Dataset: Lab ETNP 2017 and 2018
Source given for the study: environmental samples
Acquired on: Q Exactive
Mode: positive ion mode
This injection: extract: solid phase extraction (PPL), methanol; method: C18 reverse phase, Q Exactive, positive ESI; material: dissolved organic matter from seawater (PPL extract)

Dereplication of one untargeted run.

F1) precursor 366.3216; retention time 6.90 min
MZ 89.0597 INT 100
MZ 195.1226 INT 51 <C8H19O5+>
MZ 133.0858 INT 44
MZ 349.2948 INT 33 <C19H41O5+ (loss of NH3)>
MZ 85.1012 INT 19 <C6H13+>
MZ 177.1121 INT 10
MZ 107.0702 INT 7 <C4H11O3+>
MZ 151.0964 INT 6 <C6H15O4+>
MZ 243.2323 INT 3
ID: Likely formula C19H40O5 ([M+NH4]+, ion C19H44NO5+). (p = 0.99).
Ranked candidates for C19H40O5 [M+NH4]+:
  0.49 2-[2-[2-(2-undecoxyethoxy)ethoxy]ethoxy]ethanol, CCCCCCCCCCCOCCOCCOCCOCCO
  0.51 other

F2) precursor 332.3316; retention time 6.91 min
MZ 332.3313 INT 100 <C23H42N+ (precursor)>
MZ 91.0542 INT 41 <C7H7+>
MZ 240.2686 INT 24 <C16H34N+ (loss of C7H8)>
MZ 195.9705 INT 4
MZ 119.0854 INT 2 <C9H11+>
ID: [M]+ of C23H42N: Benzyl-dimethyl-tetradecylammonium, CCCCCCCCCCCCCC[N+](C)(C)Cc1ccccc1, or an isomer much like it. Class: Benzene and substituted derivatives. (p = 0.99).
Ranked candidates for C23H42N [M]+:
  0.99 Benzyl-dimethyl-tetradecylammonium, CCCCCCCCCCCCCC[N+](C)(C)Cc1ccccc1
  0.01 other

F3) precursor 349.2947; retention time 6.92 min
MZ 89.0597 INT 100
MZ 133.0859 INT 36
MZ 195.1226 INT 26 <C8H19O5+>
MZ 85.1013 INT 19 <C6H13+>
MZ 107.0704 INT 8 <C4H11O3+>
MZ 177.1123 INT 8
MZ 151.0962 INT 7 <C6H15O4+>
MZ 349.2958 INT 6 <C19H41O5+ (precursor)>
ID: Composition C19H41O5+; not identified further. Class: Organooxygen compounds. (p = 1.00)

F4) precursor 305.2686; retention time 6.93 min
MZ 89.0597 INT 100
MZ 151.0965 INT 32 <C6H15O4+>
MZ 85.1013 INT 21 <C6H13+>
MZ 133.0859 INT 17
MZ 107.0704 INT 6 <C4H11O3+>
ID: Composition C17H37O4+; not identified further. Class: Organooxygen compounds. (p = 1.00)

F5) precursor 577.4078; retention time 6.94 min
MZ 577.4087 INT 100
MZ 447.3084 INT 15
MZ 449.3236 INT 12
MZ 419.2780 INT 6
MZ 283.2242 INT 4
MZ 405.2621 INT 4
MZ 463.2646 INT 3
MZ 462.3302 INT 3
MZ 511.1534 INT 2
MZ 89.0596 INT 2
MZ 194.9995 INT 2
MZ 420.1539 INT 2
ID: Unassigned.

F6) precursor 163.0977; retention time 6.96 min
MZ 122.0713 INT 100 <C6H8N3+ (loss of C2H3N)>
MZ 163.0978 INT 81 <C8H11N4+ (precursor)>
MZ 136.0870 INT 40 <C7H10N3+ (loss of HCN)>
MZ 81.0449 INT 27 <C4H5N2+ (loss of C4H6N2)>
MZ 123.0791 INT 22 <C6H9N3+•>
MZ 82.0527 INT 21
MZ 140.0818 INT 14
MZ 95.0604 INT 10 <C5H7N2+ (loss of C3H4N2)>
MZ 97.0760 INT 9 <C5H9N2+ (loss of C3H2N2)>
ID: Composition C8H11N4+; not identified further. (p = 1.00)

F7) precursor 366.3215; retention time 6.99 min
MZ 89.0598 INT 100
MZ 195.1227 INT 50 <C8H19O5+>
MZ 133.0859 INT 43
MZ 349.2950 INT 34 <C19H41O5+ (loss of NH3)>
MZ 85.1013 INT 20 <C6H13+>
MZ 177.1121 INT 10
MZ 107.0702 INT 8 <C4H11O3+>
MZ 151.0962 INT 6 <C6H15O4+>
ID: Likely formula C19H40O5 ([M+NH4]+, ion C19H44NO5+). Class: Organooxygen compounds. (p = 0.99).
Ranked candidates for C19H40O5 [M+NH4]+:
  0.49 2-[2-[2-(2-undecoxyethoxy)ethoxy]ethoxy]ethanol, CCCCCCCCCCCOCCOCCOCCOCCO
  0.51 other

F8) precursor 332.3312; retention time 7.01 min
MZ 332.3312 INT 100 <C23H42N+ (precursor)>
MZ 91.0542 INT 45 <C7H7+>
MZ 240.2686 INT 27 <C16H34N+ (loss of C7H8)>
MZ 195.9707 INT 1
ID: [M]+ of C23H42N: Benzyl-dimethyl-tetradecylammonium, CCCCCCCCCCCCCC[N+](C)(C)Cc1ccccc1, or an isomer much like it. Class: Benzene and substituted derivatives. (p = 0.99).
Ranked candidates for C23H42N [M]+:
  0.99 Benzyl-dimethyl-tetradecylammonium, CCCCCCCCCCCCCC[N+](C)(C)Cc1ccccc1
  0.01 other

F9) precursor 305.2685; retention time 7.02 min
MZ 89.0598 INT 100
MZ 151.0965 INT 30 <C6H15O4+>
MZ 133.0859 INT 18
MZ 85.1012 INT 17 <C6H13+>
MZ 107.0702 INT 5 <C4H11O3+>
ID: Composition C17H37O4+; not identified further. (p = 1.00)

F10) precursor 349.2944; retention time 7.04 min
MZ 89.0598 INT 100
MZ 133.0859 INT 45
MZ 195.1227 INT 27 <C8H19O5+>
MZ 85.1013 INT 21 <C6H13+>
MZ 107.0703 INT 7 <C4H11O3+>
MZ 151.0965 INT 7 <C6H15O4+>
MZ 177.1124 INT 5
MZ 349.2951 INT 5 <C19H41O5+ (precursor)>
ID: Composition C19H41O5+; not identified further. Class: Organooxygen compounds. (p = 1.00)

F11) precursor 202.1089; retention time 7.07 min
MZ 161.0822 INT 100 <C8H9N4+ (loss of C2H3N)>
MZ 202.1087 INT 30 <C10H12N5+ (precursor)>
MZ 120.0557 INT 27 <C6H6N3+ (loss of C4H6N2)>
MZ 179.0929 INT 16
MZ 93.0447 INT 9 <C5H5N2+>
MZ 79.0292 INT 7 <C4H3N2+>
MZ 121.0636 INT 6
MZ 134.0712 INT 6 <C7H8N3+ (loss of C3H4N2)>
MZ 175.0979 INT 4
MZ 138.0663 INT 3
ID: Composition C10H12N5+; not identified further. (p = 0.99)

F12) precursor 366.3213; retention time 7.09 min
MZ 89.0597 INT 100
MZ 195.1227 INT 48 <C8H19O5+>
MZ 133.0858 INT 40
MZ 349.2949 INT 32 <C19H41O5+ (loss of NH3)>
MZ 85.1013 INT 18 <C6H13+>
MZ 177.1121 INT 10
MZ 107.0703 INT 7 <C4H11O3+>
MZ 151.0966 INT 6 <C6H15O4+>
ID: Likely formula C19H40O5 ([M+NH4]+, ion C19H44NO5+). Class: Organooxygen compounds. (p = 0.99).
Ranked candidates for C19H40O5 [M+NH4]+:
  0.49 2-[2-[2-(2-undecoxyethoxy)ethoxy]ethoxy]ethanol, CCCCCCCCCCCOCCOCCOCCOCCO
  0.51 other

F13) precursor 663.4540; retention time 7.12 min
MZ 495.2658 INT 100 <C30H40O4P+>
MZ 439.2032 INT 60 <C26H32O4P+>
MZ 551.3285 INT 43 <C34H48O4P+>
MZ 383.1408 INT 43 <C22H24O4P+>
MZ 607.3911 INT 31 <C38H56O4P+ (loss of C4H8)>
MZ 327.0778 INT 26
MZ 663.4534 INT 8 <C42H64O4P+ (precursor)>
ID: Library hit: Tris(2,4-di-tert-butylphenyl)phosphate; C42H63O4P; [M+H]+; CC(C)(C)c1ccc(OP(=O)(Oc2ccc(C(C)(C)C)cc2C(C)(C)C)Oc2ccc(C(C)(C)C)cc2C(C)(C)C)c(C(C)(C)C)c1.

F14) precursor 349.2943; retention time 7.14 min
MZ 89.0598 INT 100
MZ 133.0859 INT 32
MZ 195.1228 INT 25 <C8H19O5+>
MZ 85.1012 INT 17 <C6H13+>
MZ 107.0703 INT 7 <C4H11O3+>
MZ 177.1124 INT 7
MZ 151.0963 INT 6 <C6H15O4+>
MZ 349.2950 INT 5 <C19H41O5+ (precursor)>
ID: Composition C19H41O5+; not identified further. (p = 1.00)

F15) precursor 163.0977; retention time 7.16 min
MZ 122.0713 INT 100 <C6H8N3+ (loss of C2H3N)>
MZ 163.0978 INT 85 <C8H11N4+ (precursor)>
MZ 136.0869 INT 41 <C7H10N3+ (loss of HCN)>
MZ 81.0449 INT 29 <C4H5N2+ (loss of C4H6N2)>
MZ 82.0527 INT 24
MZ 123.0790 INT 22 <C6H9N3+•>
MZ 140.0818 INT 13
MZ 95.0604 INT 11 <C5H7N2+ (loss of C3H4N2)>
MZ 97.0760 INT 9 <C5H9N2+ (loss of C3H2N2)>
MZ 121.0758 INT 3
ID: Composition C8H11N4+; not identified further. (p = 1.00)

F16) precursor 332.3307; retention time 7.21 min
MZ 332.3312 INT 100 <C23H42N+ (precursor)>
MZ 91.0542 INT 48 <C7H7+>
MZ 240.2686 INT 28 <C16H34N+ (loss of C7H8)>
MZ 195.9700 INT 2
ID: [M]+ of C23H42N: Benzyl-dimethyl-tetradecylammonium, CCCCCCCCCCCCCC[N+](C)(C)Cc1ccccc1, or an isomer much like it. (p = 0.99).
Ranked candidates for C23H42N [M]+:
  0.99 Benzyl-dimethyl-tetradecylammonium, CCCCCCCCCCCCCC[N+](C)(C)Cc1ccccc1
  0.01 other

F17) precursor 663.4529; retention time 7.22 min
MZ 495.2660 INT 100 <C30H40O4P+>
MZ 439.2034 INT 62 <C26H32O4P+>
MZ 551.3283 INT 50 <C34H48O4P+>
MZ 383.1406 INT 40 <C22H24O4P+>
MZ 607.3913 INT 30 <C38H56O4P+ (loss of C4H8)>
MZ 327.0781 INT 26
MZ 663.4548 INT 7 <C42H64O4P+ (precursor)>
ID: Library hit: Tris(2,4-di-tert-butylphenyl)phosphate; C42H63O4P; [M+H]+; CC(C)(C)c1ccc(OP(=O)(Oc2ccc(C(C)(C)C)cc2C(C)(C)C)Oc2ccc(C(C)(C)C)cc2C(C)(C)C)c(C(C)(C)C)c1. (Organic acids and derivatives > Organic phosphoric acids and derivatives)

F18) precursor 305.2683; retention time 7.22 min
MZ 89.0598 INT 100
MZ 151.0965 INT 28 <C6H15O4+>
MZ 85.1013 INT 19 <C6H13+>
MZ 133.0858 INT 18
MZ 107.0703 INT 7 <C4H11O3+>
ID: Composition C17H37O4+; not identified further. Class: Organooxygen compounds. (p = 1.00)

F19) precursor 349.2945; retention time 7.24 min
MZ 89.0598 INT 100
MZ 133.0859 INT 37
MZ 195.1227 INT 25 <C8H19O5+>
MZ 85.1014 INT 17 <C6H13+>
MZ 151.0966 INT 8 <C6H15O4+>
MZ 107.0703 INT 7 <C4H11O3+>
MZ 308.2917 INT 7
MZ 177.1123 INT 6
MZ 349.2954 INT 4 <C19H41O5+ (precursor)>
ID: Likely formula C19H40O5 ([M+H]+, ion C19H41O5+). Class: Organooxygen compounds. (p = 0.99).
Ranked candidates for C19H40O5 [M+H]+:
  0.43 2-[2-[2-(2-undecoxyethoxy)ethoxy]ethoxy]ethanol, CCCCCCCCCCCOCCOCCOCCOCCO
  0.06 2-[2-[2-[2-(3-methyldecoxy)ethoxy]ethoxy]ethoxy]ethanol, CCCCCCCC(C)CCOCCOCCOCCOCCO
  0.05 2-[2-[2-[2-(2-methyldecoxy)ethoxy]ethoxy]ethoxy]ethanol, CCCCCCCCC(C)COCCOCCOCCOCCO
  0.04 2-[2-[2-[2-(9-methyldecoxy)ethoxy]ethoxy]ethoxy]ethanol, CC(C)CCCCCCCCOCCOCCOCCOCCO
  0.03 2-[2-[2-[2-(4-methyldecoxy)ethoxy]ethoxy]ethoxy]ethanol, CCCCCCC(C)CCCOCCOCCOCCOCCO
  0.39 other

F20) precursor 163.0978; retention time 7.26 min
MZ 122.0713 INT 100 <C6H8N3+ (loss of C2H3N)>
MZ 163.0978 INT 84 <C8H11N4+ (precursor)>
MZ 136.0869 INT 43 <C7H10N3+ (loss of HCN)>
MZ 81.0449 INT 28 <C4H5N2+ (loss of C4H6N2)>
MZ 82.0527 INT 23
MZ 123.0791 INT 20 <C6H9N3+•>
MZ 140.0817 INT 14
MZ 97.0760 INT 11 <C5H9N2+ (loss of C3H2N2)>
MZ 95.0604 INT 10 <C5H7N2+ (loss of C3H4N2)>
ID: Composition C8H11N4+; not identified further. (p = 1.00)

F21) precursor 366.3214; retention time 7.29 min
MZ 89.0597 INT 100
MZ 195.1227 INT 48 <C8H19O5+>
MZ 133.0859 INT 43
MZ 349.2948 INT 28 <C19H41O5+ (loss of NH3)>
MZ 85.1013 INT 18 <C6H13+>
MZ 177.1122 INT 10
MZ 107.0702 INT 7 <C4H11O3+>
MZ 151.0964 INT 7 <C6H15O4+>
ID: Likely formula C19H40O5 ([M+NH4]+, ion C19H44NO5+). Class: Organooxygen compounds. (p = 0.99).
Ranked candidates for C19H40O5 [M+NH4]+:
  0.49 2-[2-[2-(2-undecoxyethoxy)ethoxy]ethoxy]ethanol, CCCCCCCCCCCOCCOCCOCCOCCO
  0.51 other

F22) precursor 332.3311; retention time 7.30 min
MZ 332.3312 INT 100 <C23H42N+ (precursor)>
MZ 91.0542 INT 45 <C7H7+>
MZ 240.2685 INT 26 <C16H34N+ (loss of C7H8)>
MZ 195.9708 INT 2
ID: [M]+ of C23H42N: Benzyl-dimethyl-tetradecylammonium, CCCCCCCCCCCCCC[N+](C)(C)Cc1ccccc1, or an isomer much like it. Class: Benzene and substituted derivatives. (p = 0.99).
Ranked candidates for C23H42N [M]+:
  0.99 Benzyl-dimethyl-tetradecylammonium, CCCCCCCCCCCCCC[N+](C)(C)Cc1ccccc1
  0.01 other

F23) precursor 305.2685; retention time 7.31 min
MZ 89.0597 INT 100
MZ 151.0965 INT 32 <C6H15O4+>
MZ 85.1012 INT 20 <C6H13+>
MZ 133.0859 INT 18
MZ 107.0701 INT 7 <C4H11O3+>
ID: Composition C17H37O4+; not identified further. Class: Organooxygen compounds. (p = 1.00)

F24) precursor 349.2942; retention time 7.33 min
MZ 89.0597 INT 100
MZ 133.0859 INT 37
MZ 195.1227 INT 27 <C8H19O5+>
MZ 85.1013 INT 17 <C6H13+>
MZ 107.0704 INT 10 <C4H11O3+>
MZ 151.0963 INT 7 <C6H15O4+>
MZ 177.1122 INT 5
MZ 349.2956 INT 4 <C19H41O5+ (precursor)>
ID: Likely formula C19H40O5 ([M+H]+, ion C19H41O5+). Class: Organooxygen compounds. (p = 0.99).
Ranked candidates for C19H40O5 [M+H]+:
  0.43 2-[2-[2-(2-undecoxyethoxy)ethoxy]ethoxy]ethanol, CCCCCCCCCCCOCCOCCOCCOCCO
  0.06 2-[2-[2-[2-(3-methyldecoxy)ethoxy]ethoxy]ethoxy]ethanol, CCCCCCCC(C)CCOCCOCCOCCOCCO
  0.05 2-[2-[2-[2-(2-methyldecoxy)ethoxy]ethoxy]ethoxy]ethanol, CCCCCCCCC(C)COCCOCCOCCOCCO
  0.04 2-[2-[2-[2-(9-methyldecoxy)ethoxy]ethoxy]ethoxy]ethanol, CC(C)CCCCCCCCOCCOCCOCCOCCO
  0.03 2-[2-[2-[2-(4-methyldecoxy)ethoxy]ethoxy]ethoxy]ethanol, CCCCCCC(C)CCCOCCOCCOCCOCCO
  0.39 other

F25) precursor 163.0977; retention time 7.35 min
MZ 122.0713 INT 100 <C6H8N3+ (loss of C2H3N)>
MZ 163.0978 INT 89 <C8H11N4+ (precursor)>
MZ 136.0869 INT 41 <C7H10N3+ (loss of HCN)>
MZ 81.0448 INT 29 <C4H5N2+ (loss of C4H6N2)>
MZ 82.0527 INT 22
MZ 123.0790 INT 21 <C6H9N3+•>
MZ 140.0818 INT 13
MZ 95.0604 INT 11 <C5H7N2+ (loss of C3H4N2)>
MZ 97.0760 INT 10 <C5H9N2+ (loss of C3H2N2)>
ID: Composition C8H11N4+; not identified further. (p = 1.00)
